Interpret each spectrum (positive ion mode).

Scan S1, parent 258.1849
• 101.070  9
• 111.076  10
• 130.047  9
• 131.050  9
• 133.062  55
• 145.064  32 <C10H9O+ (C7H15N lost)>
• 154.941  8
• 157.062  100 <C11H9O+ (C6H15N lost)>
• 159.077  18
• 199.111  391 <C14H15O+ (C3H9N lost)>
• 201.126  401 <C14H17O+ (C3H7N lost)>
• 202.132  22
• 227.140  17 <C16H19O+ (CH5N lost)>
• 258.185  999 <C17H24NO+ (precursor)>
Annotation?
The ion is C17H24NO+. Class: Morphinans. Retention time: 2.5 min.

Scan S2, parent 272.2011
• 121.062  51
• 147.077  130
• 159.080  58 <C11H11O+ (C7H15N lost)>
• 171.079  347 <C12H11O+ (C6H15N lost)>
• 173.094  126 <C12H13O+ (C6H13N lost)>
• 198.105  74
• 199.111  74 <C14H15O+ (C4H11N lost)>
• 213.127  752 <C15H17O+ (C3H9N lost)>
• 214.129  24
• 215.143  999 <C15H19O+ (C3H7N lost)>
• 216.145  26
• 241.157  62 <C17H21O+ (CH5N lost)>
• 272.202  774 <C18H26NO+ (precursor)>
What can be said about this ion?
The ion is C18H26NO+. Class: Morphinans. Retention time: 3.0 min.

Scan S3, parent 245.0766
• 115.045  117
• 125.030  319
• 127.047  23
• 150.088  34
• 155.043  273 <C6H7N2O3+ (C3H6O3 lost)>
• 156.043  28
• 163.042  36
• 166.051  30
• 167.043  85 <C7H7N2O3+ (C2H6O3 lost)>
• 179.044  211 <C8H7N2O3+ (CH6O3 lost)>
• 181.056  54
• 191.042  291
• 192.048  38
• 209.055  999 <C9H9N2O4+ (2 H2O lost)>
• 210.057  83
• 211.073  55
• 235.030  22
• 245.075  174 <C9H13N2O6+ (precursor)>
What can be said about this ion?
[M+H]+ of C9H12N2O6. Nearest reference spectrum Pseudouridine, OCC1OC(c2cnc(O)nc2O)C(O)C1O; the fit is partial, so an isomer is as likely. (Nucleosides, nucleotides, and analogues > Nucleoside and nucleotide analogues). Retention time: 0.3 min.

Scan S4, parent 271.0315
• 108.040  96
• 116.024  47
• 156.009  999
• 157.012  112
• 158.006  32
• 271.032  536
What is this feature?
[M+H]+ of sulfamethizole (C9H10N4O2S2); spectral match. Cc1nnc(NS(=O)(=O)c2ccc(N)cc2)s1. Belongs to Benzenoids / Benzene and substituted derivatives. Retention time: 2.4 min.

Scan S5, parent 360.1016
• 134.045  9 <C4H8NO4+>
• 148.034  7
• 149.068  201
• 150.055  42 <C8H8NO2+>
• 161.071  16 <C9H9N2O+ (C8H9NO3S lost)>
• 163.074  9
• 166.948  6
• 168.035  6
• 169.017  6
• 171.112  6
• 180.008  9
• 180.035  28
• 180.063  18 <C9H10NO3+ (C8H8N2OS lost)>
• 181.043  8
• 181.071  44
• 198.063  9
• 212.036  176 <C9H10NO3S+ (C8H8N2O lost)>
• 212.112  6
• 213.044  13
• 213.091  17
• 214.036  13
• 253.141  6
• 312.094  14 <C16H14N3O4+ (CH4S lost)>
• 316.120  7
• 326.111  28 <C17H16N3O4+ (H2S lost)>
• 327.122  132
• 328.121  15
• 360.102  999 <C17H18N3O4S+ (precursor)>
Annotation?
[M+H]+ of C17H17N3O4S. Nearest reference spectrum Omeprazole sulfide 5-carboxylic acid, COc1ccc2[nH]c(SCc3ncc(C(=O)O)c(OC)c3C)nc2c1; the fit is partial, so an isomer is as likely. Retention time: 2.5 min.

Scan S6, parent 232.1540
• 85.025  130
• 86.028  42
• 116.067  12
• 131.969  11
• 144.097  9
• 151.039  12
• 160.073  18
• 173.052  16
• 173.079  211 <C8H13O4+ (C3H9N lost)>
• 174.086  12
• 189.954  13
• 200.992  12
• 201.937  15
• 209.046  11
• 217.102  13
• 232.154  999 <C11H22NO4+ (precursor)>
Best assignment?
The ion is C11H22NO4+. Class: Fatty Acyls. Retention time: 1.0 min.

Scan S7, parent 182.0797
• 119.044  35
• 123.041  120
• 136.072  903
• 137.077  67
• 140.963  21
• 141.955  55
• 147.042  143
• 154.072  45
• 158.974  21
• 165.053  999 <C9H9O3+ (NH3 lost)>
• 166.056  107
• 182.078  710 <C9H12NO3+ (precursor)>
Annotation?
[M+H]+, C9H11NO3, NC(Cc1ccc(O)cc1)C(=O)O, Tyrosine [level 2]. Class: Carboxylic acids and derivatives. Retention time: 0.4 min.

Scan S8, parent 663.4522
• 123.093  12
• 218.842  13
• 307.114  15
• 327.075  32 <C18H16O4P+>
• 383.140  63 <C22H24O4P+>
• 391.305  13
• 406.957  12
• 439.207  116
• 440.204  20
• 495.266  468 <C30H40O4P+ (C12H24 lost)>
• 496.269  171
• 497.268  16
• 551.262  13
• 551.328  548 <C34H48O4P+ (C8H16 lost)>
• 552.232  12
• 552.333  156
• 553.362  18
• 603.498  14
• 606.424  17
• 607.391  596 <C38H56O4P+ (C4H8 lost)>
• 608.393  295
• 609.408  40
• 663.456  999 <C42H64O4P+ (precursor)>
Identity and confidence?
Neutral formula C42H63O4P ([M+H]+); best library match Tris(2,4-di-tert-butylphenyl)phosphate, SMILES P(=O)(Oc1ccc(C(C)(C)C)cc1C(C)(C)C)(Oc1ccc(C(C)(C)C)cc1C(C)(C)C)Oc1ccc(C(C)(C)C)cc1C(C)(C)C. Belongs to Organic acids and derivatives > Organic phosphoric acids and derivatives. Retention time: 6.4 min.

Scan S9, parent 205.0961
• 115.051  27
• 118.059  41
• 127.038  25
• 132.078  113
• 144.077  38
• 145.054  38
• 146.057  185
• 147.066  30
• 159.087  56
• 160.069  27
• 162.991  34
• 170.061  24
• 178.969  31
• 181.949  28
• 188.034  44
• 188.070  999 <C11H10NO2+ (NH3 lost)>
• 189.075  140
• 205.098  166 <C11H13N2O2+ (precursor)>
Best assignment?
[M+H]+ of C11H12N2O2: Tryptophan, NC(Cc1c[nH]c2ccccc12)C(=O)O. Class: Indoles and derivatives. Retention time: 1.3 min.
Structure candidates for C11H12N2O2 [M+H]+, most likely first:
- Tryptophan, NC(Cc1c[nH]c2ccccc12)C(=O)O 0.92
- not listed 0.08

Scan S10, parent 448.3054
• 160.116  69
• 161.044  61 <C6H9O5+>
• 161.129  77
• 163.149  72 <C12H19+>
• 171.062  91
• 177.157  64
• 187.103  64
• 204.131  75
• 215.175  157
• 255.175  77 <C18H23O+ (C8H19NO4 lost)>
• 255.206  64
• 259.168  75 <C17H23O2+ (C9H19NO3 lost)>
• 286.175  85
• 306.017  117
• 309.255  456 <C23H33+ (C3H9NO5 lost)>
• 310.262  165
• 315.039  77
• 328.272  61
• 328.926  69
• 337.260  96
• 338.255  115
• 355.258  314 <C24H35O2+ (C2H7NO3 lost)>
• 373.226  67
• 373.278  96
• 377.037  80
• 382.912  77
• 430.294  165 <C26H40NO4+ (H2O lost)>
• 448.305  999 <C26H42NO5+ (precursor)>
Which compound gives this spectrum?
The ion is C26H42NO5+. Retention time: 3.6 min.
Structure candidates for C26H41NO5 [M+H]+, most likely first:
- CC(CCC(=O)NCC(=O)O)C1CCC2C3CCC4CC(O)CCC4(C)C3CC(=O)C12C (in silico) 0.06
- 7-oxo-glycolithocholate, CC(CCC(=O)NCC(=O)O)C1CCC2C3C(=O)CC4CC(O)CCC4(C)C3CCC12C 0.05
- not listed 0.89

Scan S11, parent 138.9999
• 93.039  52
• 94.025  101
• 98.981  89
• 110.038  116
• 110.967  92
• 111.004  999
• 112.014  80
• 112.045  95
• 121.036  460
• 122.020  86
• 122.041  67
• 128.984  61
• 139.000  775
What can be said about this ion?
Not annotated. Retention time: 0.4 min.

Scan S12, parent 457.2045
• 181.017  33
• 232.886  31
• 243.170  29
• 261.180  34 <C15H26NaO2+ (C5H8O8 lost)>
• 265.158  33
• 271.999  28
• 275.062  46
• 275.188  55
• 275.221  279 <C15H31O4+ (C5H3NaO6 lost)>
• 276.224  89
• 276.906  27
• 279.161  52 <C16H23O4+ (C4H11NaO6 lost)>
• 279.192  106
• 280.162  28
• 281.172  855 <C14H26NaO4+ (C6H8O6 lost)>
• 281.901  38
• 282.174  137
• 283.175  38
• 296.869  27
• 313.114  28
• 316.064  43
• 316.965  42
• 320.026  31
• 330.071  28
• 334.844  28
• 455.170  28
• 455.222  79
• 457.205  999 <C20H34NaO10+ (precursor)>
What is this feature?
The ion is C20H34NaO10+. Another ion of the same compound would help confirm this. Retention time: 3.0 min.

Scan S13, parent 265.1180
• 84.039  46
• 91.050  51 <C2H7N2O2+ (C11H10O2 lost)>
• 101.066  25
• 129.063  138
• 130.047  999
• 131.051  68
• 136.073  143
• 147.074  216 <C5H11N2O3+ (piece *NC(CCC(N)=O)C(=O)O)>
• 219.114  38
• 247.107  64 <C13H15N2O3+ (H2O lost)>
• 248.092  80 <C13H14NO4+ (NH3 lost)>
• 265.119  227 <C13H17N2O4+ (precursor)>
What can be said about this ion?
C13H16N2O4, seen as [M+H]+. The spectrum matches Phenylacetylglutamine, O=C(O)C(CCC(N)=O)NC(=O)Cc1ccccc1 (MSI level 2). Class: Carboxylic acids and derivatives. Retention time: 2.2 min.

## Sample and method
Sample origin: Homo sapiens
Acquired on: maXis
Run details: material: urine; clinical group: healthy
Project: DrugMetabolism
